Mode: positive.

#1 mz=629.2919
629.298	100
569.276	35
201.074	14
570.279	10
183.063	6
C32H46NaO11+; most likely C32H46O11 as [M+Na]+. No structure assigned. Class: Steroids and steroid derivatives. RT 3.2 min.
Structure candidates for C32H46O11 [M+Na]+, most likely first: COC1C(O)C(C)OC(OC2C=C3C(OC(C)=O)CC4(O)C(CCC5(C)C(C6=CC(=O)OC6)CCC54O)C3(C)CC2)C1O (40%); not listed (60%)

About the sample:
Instrument: Maxis II HD Bruker q-TOF
Run type: standard
Study: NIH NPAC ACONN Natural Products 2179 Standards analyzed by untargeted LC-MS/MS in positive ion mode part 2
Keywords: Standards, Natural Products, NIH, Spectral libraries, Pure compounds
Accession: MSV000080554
